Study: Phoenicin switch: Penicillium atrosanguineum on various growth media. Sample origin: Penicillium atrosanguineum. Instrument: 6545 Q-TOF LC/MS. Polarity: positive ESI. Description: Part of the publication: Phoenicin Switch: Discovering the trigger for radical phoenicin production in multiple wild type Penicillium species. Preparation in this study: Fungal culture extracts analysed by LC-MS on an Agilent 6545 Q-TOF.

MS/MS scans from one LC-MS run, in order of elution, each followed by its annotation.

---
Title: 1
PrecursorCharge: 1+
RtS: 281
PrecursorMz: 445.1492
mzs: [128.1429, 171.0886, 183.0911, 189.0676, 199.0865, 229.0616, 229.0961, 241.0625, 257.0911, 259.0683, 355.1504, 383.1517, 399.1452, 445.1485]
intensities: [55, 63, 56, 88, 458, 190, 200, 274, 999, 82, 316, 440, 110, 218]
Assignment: Composition C24H21N4O5+; not identified further.
Peaks: m/z 183.0911 C12H11N2+; m/z 199.0865 C12H11N2O+; m/z 229.0961 C13H13N2O2+; m/z 257.0911 C14H13N2O3+; m/z 399.1452 C23H19N4O3+ (loss of CH2O2); m/z 445.1485 C24H21N4O5+ precursor

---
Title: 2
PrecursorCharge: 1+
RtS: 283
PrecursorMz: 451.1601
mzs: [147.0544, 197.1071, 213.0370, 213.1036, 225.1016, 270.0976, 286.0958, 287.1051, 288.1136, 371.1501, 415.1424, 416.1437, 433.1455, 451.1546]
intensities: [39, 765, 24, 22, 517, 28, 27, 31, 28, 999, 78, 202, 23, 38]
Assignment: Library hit: C1(O)(CC(C(=O)O)n2cnc3ccccc3c2=O)c2ccccc2N2C(=O)C(C)(C)N(O)C21; C23H22N4O6; [M+H]+.
Peaks: m/z 147.0544 C8H7N2O+ from *n1cnc2ccccc2c1=O; m/z 197.1071 C13H13N2+; m/z 225.1016 C14H13N2O+; m/z 286.0958 C18H12N3O+; m/z 287.1051 C20H15O2+; m/z 371.1501 C22H19N4O2+ (loss of CH4O4); m/z 451.1546 C23H23N4O6+ precursor

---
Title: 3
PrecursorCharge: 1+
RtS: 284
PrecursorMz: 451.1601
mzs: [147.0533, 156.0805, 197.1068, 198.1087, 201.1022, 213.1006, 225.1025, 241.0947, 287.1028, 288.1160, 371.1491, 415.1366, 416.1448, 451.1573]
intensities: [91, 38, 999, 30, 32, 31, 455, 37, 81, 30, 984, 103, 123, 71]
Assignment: Level 2: C23H22N4O6 | [M+H]+ | c1ccc2c(=O)n(C(CC3(O)c4ccccc4N4C(=O)C(C)(C)N(O)C43)C(=O)O)cnc2c1. Compound class: Organoheterocyclic compounds / Diazanaphthalenes.
Peaks: m/z 197.1068 C13H13N2+; m/z 225.1025 C14H13N2O+; m/z 287.1028 C15H15N2O4+; m/z 451.1573 C23H23N4O6+ precursor

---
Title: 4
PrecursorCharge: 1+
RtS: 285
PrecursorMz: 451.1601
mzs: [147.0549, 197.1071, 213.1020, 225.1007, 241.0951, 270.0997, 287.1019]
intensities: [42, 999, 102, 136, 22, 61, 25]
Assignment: Level 2: C23H22N4O6 | [M+H]+ | N1(O)C2N(C(=O)C1(C)C)c1ccccc1C2(O)CC(C(=O)O)n1cnc2ccccc2c1=O. Compound class: Diazanaphthalenes.
Peaks: m/z 147.0549 C8H7N2O+ from *n1cnc2ccccc2c1=O; m/z 197.1071 C13H13N2+; m/z 213.1020 C13H13N2O+; m/z 225.1007 C14H13N2O+; m/z 287.1019 C15H15N2O4+

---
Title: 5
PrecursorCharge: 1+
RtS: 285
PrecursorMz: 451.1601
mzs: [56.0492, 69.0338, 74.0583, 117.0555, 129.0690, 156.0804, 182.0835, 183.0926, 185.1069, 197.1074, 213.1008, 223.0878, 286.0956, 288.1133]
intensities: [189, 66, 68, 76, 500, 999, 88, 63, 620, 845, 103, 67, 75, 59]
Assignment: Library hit: CC1(C)C(=O)N2c3ccccc3C(O)(CC(C(=O)O)n3cnc4ccccc4c3=O)C2N1O; C23H22N4O6; [M+H]+. (Diazanaphthalenes).
Peaks: m/z 56.0492 C3H6N+; m/z 69.0338 C4H5O+; m/z 129.0690 C10H9+; m/z 156.0804 C11H10N+; m/z 185.1069 C12H13N2+; m/z 197.1074 C13H13N2+; m/z 213.1008 C13H13N2O+; m/z 286.0956 C18H12N3O+; m/z 288.1133 C18H14N3O+

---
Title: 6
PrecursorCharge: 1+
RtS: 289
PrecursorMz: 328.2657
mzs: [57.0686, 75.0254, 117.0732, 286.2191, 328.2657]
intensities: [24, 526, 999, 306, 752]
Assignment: Not annotated.

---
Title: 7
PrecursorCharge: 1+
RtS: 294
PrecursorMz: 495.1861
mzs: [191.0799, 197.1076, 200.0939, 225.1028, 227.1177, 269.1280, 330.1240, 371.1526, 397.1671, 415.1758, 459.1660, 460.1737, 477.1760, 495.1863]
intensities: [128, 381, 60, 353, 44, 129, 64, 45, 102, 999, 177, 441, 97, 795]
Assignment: Likely formula C25H26N4O7 ([M+H]+, ion C25H27N4O7+).
Peaks: m/z 197.1076 C13H13N2+; m/z 227.1177 C14H15N2O+; m/z 269.1280 C16H17N2O2+; m/z 415.1758 C24H23N4O3+ (loss of CH4O4); m/z 459.1660 C25H23N4O5+ (loss of 2 H2O); m/z 460.1737 C25H24N4O5+•; m/z 477.1760 C25H25N4O6+ (loss of H2O); m/z 495.1863 C25H27N4O7+ precursor

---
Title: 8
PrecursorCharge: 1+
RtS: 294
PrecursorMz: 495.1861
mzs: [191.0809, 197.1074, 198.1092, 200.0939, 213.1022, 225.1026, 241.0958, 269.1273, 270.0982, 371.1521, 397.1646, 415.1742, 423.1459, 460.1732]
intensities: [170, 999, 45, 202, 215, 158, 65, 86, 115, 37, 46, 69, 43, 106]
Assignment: Likely formula C25H26N4O7 ([M+H]+, ion C25H27N4O7+). Class: Carboxylic acids and derivatives.
Chance of each structure for C25H26N4O7 [M+H]+: CC(O)c1nc2ccccc2c(=O)n1C(CC1(O)c2ccccc2N2C(=O)C(C)(C)N(O)C21)C(=O)O (in silico) (0.19); not listed (0.81)
Peaks: m/z 191.0809 C10H11N2O2+; m/z 197.1074 C13H13N2+; m/z 200.0939 C12H12N2O+•; m/z 213.1022 C13H13N2O+; m/z 225.1026 C14H13N2O+; m/z 241.0958 C14H13N2O2+; m/z 269.1273 C16H17N2O2+; m/z 270.0982 C15H14N2O3+•; m/z 460.1732 C25H24N4O5+•

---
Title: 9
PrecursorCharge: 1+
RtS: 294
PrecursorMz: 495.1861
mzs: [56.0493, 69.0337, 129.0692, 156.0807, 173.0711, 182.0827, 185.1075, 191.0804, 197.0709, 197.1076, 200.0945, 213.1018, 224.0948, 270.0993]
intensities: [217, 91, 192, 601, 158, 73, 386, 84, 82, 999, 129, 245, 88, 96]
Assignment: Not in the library, but it fragments like a known compound (CC1(C)C(=O)N2c3ccccc3C(O)(CC(C(=O)O)n3cnc4ccccc4c3=O)C2N1O) offset by +44.0262 = +C2H4O. That gives C25H26N4O7 ([M+H]+). The link is tentative.
Peaks: m/z 56.0493 C3H6N+; m/z 69.0337 C4H5O+; m/z 129.0692 C10H9+; m/z 156.0807 C11H10N+; m/z 185.1075 C12H13N2+; m/z 191.0804 C10H11N2O2+; m/z 197.1076 C13H13N2+; m/z 213.1018 C13H13N2O+

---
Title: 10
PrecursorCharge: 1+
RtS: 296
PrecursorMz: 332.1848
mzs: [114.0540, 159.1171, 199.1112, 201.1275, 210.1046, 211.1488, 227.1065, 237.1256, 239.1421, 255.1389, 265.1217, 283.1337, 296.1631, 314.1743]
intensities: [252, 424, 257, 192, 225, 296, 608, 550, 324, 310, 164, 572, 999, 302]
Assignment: Composition C19H26NO4+; not identified further.
Peaks: m/z 114.0540 C5H8NO2+; m/z 159.1171 C12H15+; m/z 199.1112 C14H15O+; m/z 201.1275 C14H17O+; m/z 227.1065 C15H15O2+; m/z 239.1421 C17H19O+ (loss of C2H7NO3); m/z 265.1217 C18H17O2+ (loss of CH9NO2); m/z 296.1631 C19H22NO2+ (loss of 2 H2O); m/z 314.1743 C19H24NO3+ (loss of H2O)

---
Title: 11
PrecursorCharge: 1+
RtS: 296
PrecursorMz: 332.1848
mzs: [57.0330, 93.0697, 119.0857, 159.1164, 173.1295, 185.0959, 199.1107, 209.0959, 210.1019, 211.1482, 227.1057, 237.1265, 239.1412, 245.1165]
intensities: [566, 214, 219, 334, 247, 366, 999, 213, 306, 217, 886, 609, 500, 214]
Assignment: Composition C19H26NO4+; not identified further.
Peaks: m/z 57.0330 C3H5O+; m/z 93.0697 C7H9+; m/z 119.0857 C9H11+; m/z 159.1164 C12H15+; m/z 185.0959 C13H13O+; m/z 199.1107 C14H15O+; m/z 211.1482 C16H19+; m/z 227.1057 C15H15O2+; m/z 237.1265 C17H17O+ (loss of C2H9NO3); m/z 245.1165 C15H17O3+ (loss of C4H9NO)

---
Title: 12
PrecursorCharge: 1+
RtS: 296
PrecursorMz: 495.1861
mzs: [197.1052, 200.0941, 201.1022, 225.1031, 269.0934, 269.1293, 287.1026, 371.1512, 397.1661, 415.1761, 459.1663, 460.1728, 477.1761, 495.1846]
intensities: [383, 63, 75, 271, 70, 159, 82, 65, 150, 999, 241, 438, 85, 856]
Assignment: Likely formula C25H26N4O7 ([M+H]+, ion C25H27N4O7+).
Peaks: m/z 201.1022 C12H13N2O+; m/z 287.1026 C15H15N2O4+; m/z 397.1661 C24H21N4O2+ (loss of CH6O5); m/z 415.1761 C24H23N4O3+ (loss of CH4O4); m/z 459.1663 C25H23N4O5+ (loss of 2 H2O); m/z 460.1728 C25H24N4O5+•; m/z 477.1761 C25H25N4O6+ (loss of H2O); m/z 495.1846 C25H27N4O7+ precursor

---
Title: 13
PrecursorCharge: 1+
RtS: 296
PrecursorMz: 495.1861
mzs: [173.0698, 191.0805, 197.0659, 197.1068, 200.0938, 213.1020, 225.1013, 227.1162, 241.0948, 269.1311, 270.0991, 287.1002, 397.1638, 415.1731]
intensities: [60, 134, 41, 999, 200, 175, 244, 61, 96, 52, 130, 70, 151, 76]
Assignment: Likely formula C25H26N4O7 ([M+H]+, ion C25H27N4O7+).
Chance of each structure for C25H26N4O7 [M+H]+: CC(O)c1nc2ccccc2c(=O)n1C(CC1(O)c2ccccc2N2C(=O)C(C)(C)N(O)C21)C(=O)O (in silico) (0.19); not listed (0.81)
Peaks: m/z 173.0698 C10H9N2O+; m/z 191.0805 C10H11N2O2+; m/z 197.1068 C13H13N2+; m/z 200.0938 C12H12N2O+•; m/z 213.1020 C13H13N2O+; m/z 225.1013 C14H13N2O+; m/z 269.1311 C21H17+; m/z 270.0991 C15H14N2O3+•

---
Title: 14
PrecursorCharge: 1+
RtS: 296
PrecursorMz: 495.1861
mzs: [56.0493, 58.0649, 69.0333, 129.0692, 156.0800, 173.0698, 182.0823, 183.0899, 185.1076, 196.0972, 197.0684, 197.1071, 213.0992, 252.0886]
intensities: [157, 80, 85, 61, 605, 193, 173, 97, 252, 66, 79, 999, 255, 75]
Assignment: Likely formula C25H26N4O7 ([M+H]+, ion C25H27N4O7+).
Chance of each structure for C25H26N4O7 [M+H]+: CC(O)c1nc2ccccc2c(=O)n1C(CC1(O)c2ccccc2N2C(=O)C(C)(C)N(O)C21)C(=O)O (in silico) (0.17); not listed (0.83)
Peaks: m/z 56.0493 C3H6N+; m/z 58.0649 C3H8N+; m/z 69.0333 C4H5O+; m/z 129.0692 C10H9+; m/z 156.0800 C11H10N+; m/z 173.0698 C10H9N2O+; m/z 185.1076 C12H13N2+; m/z 196.0972 C10H14NO3+; m/z 197.1071 C13H13N2+; m/z 213.0992 C10H15NO4+•

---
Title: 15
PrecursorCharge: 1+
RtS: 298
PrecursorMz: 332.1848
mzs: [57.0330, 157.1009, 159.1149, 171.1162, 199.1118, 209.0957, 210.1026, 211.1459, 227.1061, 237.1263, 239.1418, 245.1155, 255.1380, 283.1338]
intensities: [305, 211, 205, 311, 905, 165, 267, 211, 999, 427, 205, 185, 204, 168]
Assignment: Composition C19H26NO4+; not identified further.
Peaks: m/z 57.0330 C3H5O+; m/z 157.1009 C12H13+; m/z 171.1162 C13H15+; m/z 199.1118 C14H15O+; m/z 210.1026 C15H14O+•; m/z 227.1061 C15H15O2+; m/z 237.1263 C17H17O+ (loss of C2H9NO3); m/z 239.1418 C17H19O+ (loss of C2H7NO3); m/z 255.1380 C17H19O2+ (loss of C2H7NO2)

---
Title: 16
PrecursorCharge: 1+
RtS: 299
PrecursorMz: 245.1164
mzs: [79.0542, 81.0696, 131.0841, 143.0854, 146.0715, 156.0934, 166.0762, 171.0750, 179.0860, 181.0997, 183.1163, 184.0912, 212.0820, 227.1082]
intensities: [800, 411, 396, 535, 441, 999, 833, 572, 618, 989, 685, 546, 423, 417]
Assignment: Composition C15H17O3+; not identified further.
Chance of each structure for C15H16O3 [M+H]+: Isolinderalactone, C=CC1(C)Cc2occ(C)c2C2OC(=O)C(=C)C21 (0.08); Dehydrozaluzanin c, C=C1C(=O)OC2C1CCC(=C)C1CC(=O)C(=C)C12 (0.05); C=C1C(=O)OC2C1CCC1=C(C)C=CC(=O)C12C (0.04); not listed (0.83)
Peaks: m/z 79.0542 C6H7+; m/z 81.0696 C6H9+; m/z 143.0854 C11H11+; m/z 146.0715 C10H10O+•; m/z 156.0934 C12H12+•; m/z 166.0762 C13H10+•; m/z 179.0860 C14H11+ (loss of CH6O3); m/z 181.0997 C14H13+ (loss of CH2O2 + H2O); m/z 183.1163 C14H15+ (loss of CH2O3); m/z 212.0820 C14H12O2+•

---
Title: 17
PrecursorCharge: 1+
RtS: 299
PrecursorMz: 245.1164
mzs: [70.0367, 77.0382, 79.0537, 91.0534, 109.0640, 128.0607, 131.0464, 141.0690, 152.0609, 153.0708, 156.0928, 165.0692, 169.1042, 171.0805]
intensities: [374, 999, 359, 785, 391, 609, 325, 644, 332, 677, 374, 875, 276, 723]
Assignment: Composition C15H17O3+; not identified further.
Chance of each structure for C15H18O4 [M+H-H2O]+: Harziphilone, CC=CC=CC1=CC2=C(CO1)C(=O)C(C)(O)C(O)C2 (0.15); not listed (0.85)
Peaks: m/z 77.0382 C6H5+; m/z 79.0537 C6H7+; m/z 91.0534 C7H7+; m/z 109.0640 C7H9O+; m/z 128.0607 C10H8+•; m/z 141.0690 C11H9+; m/z 152.0609 C12H8+•; m/z 156.0928 C12H12+•; m/z 165.0692 C13H9+ (loss of C2H8O3); m/z 171.0805 C12H11O+ (loss of C3H6O2)

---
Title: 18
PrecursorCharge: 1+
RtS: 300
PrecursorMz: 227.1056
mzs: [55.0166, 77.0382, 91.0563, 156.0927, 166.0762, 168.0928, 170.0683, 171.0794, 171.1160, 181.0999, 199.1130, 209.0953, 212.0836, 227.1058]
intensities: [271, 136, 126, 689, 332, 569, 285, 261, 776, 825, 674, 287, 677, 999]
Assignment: Composition C15H15O2+; not identified further. Possibly formed in the source.
Peaks: m/z 77.0382 C6H5+; m/z 156.0927 C12H12+•; m/z 166.0762 C13H10+•; m/z 168.0928 C13H12+•; m/z 171.0794 C12H11O+ (loss of C3H4O); m/z 171.1160 C13H15+ (loss of C2O2); m/z 181.0999 C14H13+ (loss of CH2O2); m/z 209.0953 C15H13O+ (loss of H2O); m/z 212.0836 C14H12O2+•; m/z 227.1058 C15H15O2+ precursor

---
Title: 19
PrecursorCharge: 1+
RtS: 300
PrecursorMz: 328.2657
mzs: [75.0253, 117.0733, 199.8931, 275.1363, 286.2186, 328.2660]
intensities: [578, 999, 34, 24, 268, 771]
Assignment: Unassigned.

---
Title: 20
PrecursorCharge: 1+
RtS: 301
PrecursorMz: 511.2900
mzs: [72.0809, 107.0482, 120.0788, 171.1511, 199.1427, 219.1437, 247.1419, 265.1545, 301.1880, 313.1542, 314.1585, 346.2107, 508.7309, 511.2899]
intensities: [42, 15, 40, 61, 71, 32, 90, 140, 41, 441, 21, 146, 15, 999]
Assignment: Likely formula C28H38N4O5 ([M+H]+, ion C28H39N4O5+). Class: Polypeptides.
Chance of each structure for C28H38N4O5 [M+H]+: CC(C)C(N)C(=O)NC(C(=O)NC(Cc1ccccc1)C(=O)NC(Cc1ccccc1)C(=O)O)C(C)C (in silico) (0.20); Bilaid A, CC(C)C(NC(=O)C(N)Cc1ccccc1)C(=O)NC(C(=O)NC(Cc1ccccc1)C(=O)O)C(C)C (0.03); not listed (0.77)
Peaks: m/z 72.0809 C4H10N+; m/z 199.1427 C10H19N2O2+; m/z 219.1437 C8H19N4O3+; m/z 265.1545 C14H21N2O3+; m/z 313.1542 C18H21N2O3+; m/z 346.2107 C19H28N3O3+; m/z 511.2899 C28H39N4O5+ precursor

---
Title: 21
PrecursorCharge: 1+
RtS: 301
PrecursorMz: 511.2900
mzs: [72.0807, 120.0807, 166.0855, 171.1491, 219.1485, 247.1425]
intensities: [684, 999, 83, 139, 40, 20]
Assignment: Composition C28H39N4O5+; not identified further. Class: Polypeptides.
Peaks: m/z 72.0807 C4H10N+; m/z 120.0807 C8H10N+; m/z 166.0855 C9H12NO2+; m/z 171.1491 C9H19N2O+

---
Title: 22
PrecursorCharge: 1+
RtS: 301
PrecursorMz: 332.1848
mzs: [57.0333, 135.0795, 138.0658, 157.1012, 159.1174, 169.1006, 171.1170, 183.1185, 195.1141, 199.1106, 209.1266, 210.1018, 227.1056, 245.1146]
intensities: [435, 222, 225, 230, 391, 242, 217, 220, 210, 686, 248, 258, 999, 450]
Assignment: Composition C19H26NO4+; not identified further.
Peaks: m/z 57.0333 C3H5O+; m/z 135.0795 C9H11O+; m/z 157.1012 C12H13+; m/z 169.1006 C13H13+; m/z 171.1170 C13H15+; m/z 199.1106 C14H15O+; m/z 227.1056 C15H15O2+

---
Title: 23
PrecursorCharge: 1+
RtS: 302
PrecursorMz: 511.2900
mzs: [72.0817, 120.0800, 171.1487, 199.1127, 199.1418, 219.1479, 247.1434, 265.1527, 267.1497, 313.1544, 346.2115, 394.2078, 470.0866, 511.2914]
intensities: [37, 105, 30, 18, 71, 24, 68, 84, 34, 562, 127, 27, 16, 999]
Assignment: Likely formula C28H38N4O5 ([M+H]+, ion C28H39N4O5+).
Chance of each structure for C28H38N4O5 [M+H]+: CC(C)C(N)C(=O)NC(C(=O)NC(Cc1ccccc1)C(=O)NC(Cc1ccccc1)C(=O)O)C(C)C (in silico) (0.20); Bilaid A, CC(C)C(NC(=O)C(N)Cc1ccccc1)C(=O)NC(C(=O)NC(Cc1ccccc1)C(=O)O)C(C)C (0.03); not listed (0.77)
Peaks: m/z 120.0800 C8H10N+; m/z 171.1487 C9H19N2O+; m/z 219.1479 C13H19N2O+; m/z 247.1434 C14H19N2O2+; m/z 313.1544 C18H21N2O3+; m/z 346.2115 C19H28N3O3+; m/z 511.2914 C28H39N4O5+ precursor

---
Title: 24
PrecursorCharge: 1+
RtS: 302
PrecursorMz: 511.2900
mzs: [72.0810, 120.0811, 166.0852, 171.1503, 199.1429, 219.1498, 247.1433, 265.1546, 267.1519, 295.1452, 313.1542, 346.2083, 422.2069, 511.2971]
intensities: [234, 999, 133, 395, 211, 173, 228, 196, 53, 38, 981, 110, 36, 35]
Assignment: Likely formula C28H38N4O5 ([M+H]+, ion C28H39N4O5+). Class: Polypeptides.
Chance of each structure for C28H38N4O5 [M+H]+: CC(C)C(N)C(=O)NC(C(=O)NC(Cc1ccccc1)C(=O)NC(Cc1ccccc1)C(=O)O)C(C)C (in silico) (0.20); Bilaid A, CC(C)C(NC(=O)C(N)Cc1ccccc1)C(=O)NC(C(=O)NC(Cc1ccccc1)C(=O)O)C(C)C (0.03); not listed (0.77)
Peaks: m/z 72.0810 C4H10N+; m/z 120.0811 C8H10N+; m/z 166.0852 C9H12NO2+; m/z 199.1429 C10H19N2O2+; m/z 247.1433 C14H19N2O2+; m/z 265.1546 C14H21N2O3+; m/z 313.1542 C18H21N2O3+

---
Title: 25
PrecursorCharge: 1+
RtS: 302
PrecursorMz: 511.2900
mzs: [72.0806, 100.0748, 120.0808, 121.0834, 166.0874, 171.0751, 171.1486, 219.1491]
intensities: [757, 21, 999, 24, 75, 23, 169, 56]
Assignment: Composition C28H39N4O5+; not identified further.
Peaks: m/z 72.0806 C4H10N+; m/z 120.0808 C8H10N+; m/z 171.1486 C9H19N2O+; m/z 219.1491 C13H19N2O+

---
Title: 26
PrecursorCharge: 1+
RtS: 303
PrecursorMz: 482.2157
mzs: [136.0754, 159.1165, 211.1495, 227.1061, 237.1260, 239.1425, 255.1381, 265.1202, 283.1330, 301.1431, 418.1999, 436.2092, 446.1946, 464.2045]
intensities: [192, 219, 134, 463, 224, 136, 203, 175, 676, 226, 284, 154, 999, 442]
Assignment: Composition C27H32NO7+; not identified further. Class: Carboxylic acids and derivatives.
Peaks: m/z 136.0754 C8H10NO+; m/z 159.1165 C12H15+; m/z 227.1061 C15H15O2+; m/z 237.1260 C17H17O+; m/z 239.1425 C17H19O+; m/z 255.1381 C17H19O2+; m/z 283.1330 C18H19O3+; m/z 301.1431 C18H21O4+; m/z 418.1999 C26H28NO4+ (loss of CH2O2 + H2O); m/z 436.2092 C26H30NO5+ (loss of CH2O2); m/z 446.1946 C27H28NO5+ (loss of 2 H2O); m/z 464.2045 C27H30NO6+ (loss of H2O)

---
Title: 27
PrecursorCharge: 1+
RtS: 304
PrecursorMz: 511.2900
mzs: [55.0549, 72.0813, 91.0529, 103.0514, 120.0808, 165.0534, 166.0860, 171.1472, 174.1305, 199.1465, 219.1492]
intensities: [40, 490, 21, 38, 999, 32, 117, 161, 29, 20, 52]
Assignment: Composition C28H39N4O5+; not identified further. Class: Polypeptides.
Peaks: m/z 55.0549 C4H7+; m/z 72.0813 C4H10N+; m/z 120.0808 C8H10N+; m/z 166.0860 C9H12NO2+; m/z 219.1492 C13H19N2O+

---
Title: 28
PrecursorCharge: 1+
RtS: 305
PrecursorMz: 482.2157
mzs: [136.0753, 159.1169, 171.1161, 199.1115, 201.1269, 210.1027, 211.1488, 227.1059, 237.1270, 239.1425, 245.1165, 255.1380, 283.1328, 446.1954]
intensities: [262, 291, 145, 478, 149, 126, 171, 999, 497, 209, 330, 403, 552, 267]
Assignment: Likely formula C27H31NO7 ([M+H]+, ion C27H32NO7+).
Peaks: m/z 136.0753 C8H10NO+; m/z 159.1169 C12H15+; m/z 171.1161 C13H15+; m/z 199.1115 C14H15O+; m/z 201.1269 C14H17O+; m/z 210.1027 C15H14O+•; m/z 227.1059 C15H15O2+; m/z 237.1270 C17H17O+; m/z 239.1425 C17H19O+; m/z 245.1165 C15H17O3+; m/z 255.1380 C17H19O2+; m/z 283.1328 C18H19O3+; m/z 446.1954 C27H28NO5+ (loss of 2 H2O)

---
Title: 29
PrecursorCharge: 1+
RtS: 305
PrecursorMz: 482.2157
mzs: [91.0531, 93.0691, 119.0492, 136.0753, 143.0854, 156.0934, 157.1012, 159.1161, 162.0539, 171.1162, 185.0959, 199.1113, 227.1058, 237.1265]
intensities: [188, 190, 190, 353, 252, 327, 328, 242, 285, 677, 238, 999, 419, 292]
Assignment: Composition C27H32NO7+; not identified further.
Peaks: m/z 91.0531 C7H7+; m/z 93.0691 C7H9+; m/z 119.0492 C8H7O+; m/z 136.0753 C8H10NO+; m/z 143.0854 C11H11+; m/z 156.0934 C12H12+•; m/z 157.1012 C12H13+; m/z 159.1161 C12H15+; m/z 162.0539 C9H8NO2+; m/z 171.1162 C13H15+; m/z 185.0959 C13H13O+; m/z 199.1113 C14H15O+; m/z 227.1058 C15H15O2+; m/z 237.1265 C17H17O+

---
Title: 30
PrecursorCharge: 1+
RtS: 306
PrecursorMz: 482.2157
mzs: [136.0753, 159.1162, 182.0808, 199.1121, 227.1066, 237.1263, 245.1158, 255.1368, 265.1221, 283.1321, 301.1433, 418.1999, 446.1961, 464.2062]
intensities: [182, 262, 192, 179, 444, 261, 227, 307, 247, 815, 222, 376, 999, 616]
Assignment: Composition C27H32NO7+; not identified further. Class: Carboxylic acids and derivatives.
Peaks: m/z 136.0753 C8H10NO+; m/z 159.1162 C12H15+; m/z 182.0808 C9H12NO3+; m/z 199.1121 C14H15O+; m/z 227.1066 C15H15O2+; m/z 237.1263 C17H17O+; m/z 245.1158 C15H17O3+; m/z 255.1368 C17H19O2+; m/z 265.1221 C18H17O2+; m/z 283.1321 C18H19O3+; m/z 301.1433 C18H21O4+; m/z 418.1999 C26H28NO4+ (loss of CH2O2 + H2O); m/z 446.1961 C27H28NO5+ (loss of 2 H2O); m/z 464.2062 C27H30NO6+ (loss of H2O)

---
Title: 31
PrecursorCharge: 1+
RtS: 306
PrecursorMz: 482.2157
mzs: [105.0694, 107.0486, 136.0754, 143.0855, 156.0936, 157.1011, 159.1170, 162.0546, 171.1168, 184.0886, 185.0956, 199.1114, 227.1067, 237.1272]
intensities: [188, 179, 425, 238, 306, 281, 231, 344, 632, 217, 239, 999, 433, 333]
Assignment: Composition C27H32NO7+; not identified further.
Peaks: m/z 105.0694 C8H9+; m/z 107.0486 C7H7O+; m/z 136.0754 C8H10NO+; m/z 143.0855 C11H11+; m/z 156.0936 C12H12+•; m/z 157.1011 C12H13+; m/z 159.1170 C12H15+; m/z 162.0546 C9H8NO2+; m/z 171.1168 C13H15+; m/z 184.0886 C13H12O+•; m/z 185.0956 C13H13O+; m/z 199.1114 C14H15O+; m/z 227.1067 C15H15O2+; m/z 237.1272 C17H17O+

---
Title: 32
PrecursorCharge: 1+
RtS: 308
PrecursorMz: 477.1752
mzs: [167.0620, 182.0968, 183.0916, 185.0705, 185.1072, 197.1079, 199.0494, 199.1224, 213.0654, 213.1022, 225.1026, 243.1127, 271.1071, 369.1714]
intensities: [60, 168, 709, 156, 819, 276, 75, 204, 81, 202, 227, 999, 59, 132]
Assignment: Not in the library, but it fragments like Tryptoquivaline Q (CC1(C)NC2N(C1=O)c1ccccc1C2(O)CC(C(=O)O)n1cnc2ccccc2c1=O) offset by +42.0106 = +C2H2O. Formula C25H24N4O6, [M+H]+. The formula is firmer than the structure.
Peaks: m/z 182.0968 C13H12N+; m/z 183.0916 C12H11N2+; m/z 185.0705 C11H9N2O+; m/z 185.1072 C12H13N2+; m/z 199.1224 C13H15N2+; m/z 213.0654 C12H9N2O2+; m/z 213.1022 C13H13N2O+; m/z 225.1026 C14H13N2O+; m/z 243.1127 C14H15N2O2+; m/z 271.1071 C15H15N2O3+; m/z 369.1714 C23H21N4O+

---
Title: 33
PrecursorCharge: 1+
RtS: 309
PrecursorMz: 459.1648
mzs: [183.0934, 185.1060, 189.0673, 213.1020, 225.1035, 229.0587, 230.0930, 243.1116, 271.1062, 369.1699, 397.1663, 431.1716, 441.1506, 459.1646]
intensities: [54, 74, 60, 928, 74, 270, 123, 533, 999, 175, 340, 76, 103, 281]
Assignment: Composition C25H23N4O5+; not identified further. Class: Carboxylic acids and derivatives.
Chance of each structure: CC(=O)c1nc2ccccc2c(=O)n1C1CC2(OC1=O)c1ccccc1N1C(=O)C(C)(C)NC12 as [M+H]+ (0.09); CC(=O)c1nc2ccccc2c(=O)n1C(CC1(O)c2ccccc2N2C(=O)C(C)(C)NC21)C(=O)O as [M+H-H2O]+ (0.04); not listed (0.87)
Peaks: m/z 185.1060 C12H13N2+; m/z 213.1020 C13H13N2O+; m/z 230.0930 C14H14O3+•; m/z 243.1116 C14H15N2O2+; m/z 271.1062 C15H15N2O3+; m/z 369.1699 C23H21N4O+ (loss of C2H2O4); m/z 397.1663 C24H21N4O2+ (loss of CH2O3); m/z 431.1716 C24H23N4O4+ (loss of CO); m/z 459.1646 C25H23N4O5+ precursor
